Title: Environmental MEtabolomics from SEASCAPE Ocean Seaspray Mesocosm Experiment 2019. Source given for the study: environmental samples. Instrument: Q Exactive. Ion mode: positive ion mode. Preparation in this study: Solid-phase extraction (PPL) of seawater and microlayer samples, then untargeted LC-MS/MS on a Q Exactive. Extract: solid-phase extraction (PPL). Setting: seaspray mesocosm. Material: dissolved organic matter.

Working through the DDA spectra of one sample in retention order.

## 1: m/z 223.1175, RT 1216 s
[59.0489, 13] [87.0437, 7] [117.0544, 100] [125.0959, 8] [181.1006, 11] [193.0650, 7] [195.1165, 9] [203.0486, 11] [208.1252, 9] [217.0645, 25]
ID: Likely formula C9H18O6 ([M+H]+, ion C9H19O6+).
Peak formulas, by exact mass: 125.0959 C8H13O+ | 117.0544 C5H9O3+ | 87.0437 C4H7O2+ | 59.0489 C3H7O+

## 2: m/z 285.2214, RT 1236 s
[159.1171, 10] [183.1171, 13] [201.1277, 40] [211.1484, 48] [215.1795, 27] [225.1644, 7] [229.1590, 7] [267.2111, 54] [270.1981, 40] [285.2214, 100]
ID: The ion is C20H29O+.
Peak formulas, by exact mass: 285.2214 C20H29O+ precursor | 270.1981 C19H26O+• | 267.2111 C20H27+ | 229.1590 C16H21O+ | 215.1795 C16H23+ | 211.1484 C16H19+ | 201.1277 C14H17O+ | 183.1171 C14H15+ | 159.1171 C12H15+

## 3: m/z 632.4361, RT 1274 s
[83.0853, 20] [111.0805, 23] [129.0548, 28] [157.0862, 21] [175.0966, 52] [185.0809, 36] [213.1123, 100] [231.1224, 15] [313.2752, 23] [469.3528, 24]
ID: The ion is C33H62NO10+.
Peak formulas, by exact mass: 469.3528 C27H49O6+ | 313.2752 C22H35N+• | 231.1224 C11H19O5+ | 213.1123 C11H17O4+ | 185.0809 C9H13O4+ | 175.0966 C8H15O4+ | 157.0862 C8H13O3+ | 129.0548 C6H9O3+ | 111.0805 C7H11O+ | 83.0853 C6H11+

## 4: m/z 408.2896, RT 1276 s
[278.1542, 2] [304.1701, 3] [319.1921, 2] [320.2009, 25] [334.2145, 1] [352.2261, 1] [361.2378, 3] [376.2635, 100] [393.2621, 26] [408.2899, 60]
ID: Likely formula C27H37NO2 ([M+H]+, ion C27H38NO2+).
Peak formulas, by exact mass: 408.2899 C27H38NO2+ precursor | 376.2635 C26H34NO+ | 320.2009 C22H26NO+

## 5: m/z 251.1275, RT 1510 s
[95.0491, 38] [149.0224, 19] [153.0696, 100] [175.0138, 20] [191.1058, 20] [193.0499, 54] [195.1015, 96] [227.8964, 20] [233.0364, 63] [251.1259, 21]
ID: The ion is C14H19O4+.
Peak formulas, by exact mass: 251.1259 C14H19O4+ precursor | 195.1015 C11H15O3+ | 193.0499 C10H9O4+ | 191.1058 C12H15O2+ | 153.0696 C12H9+ | 149.0224 C8H5O3+ | 95.0491 C6H7O+
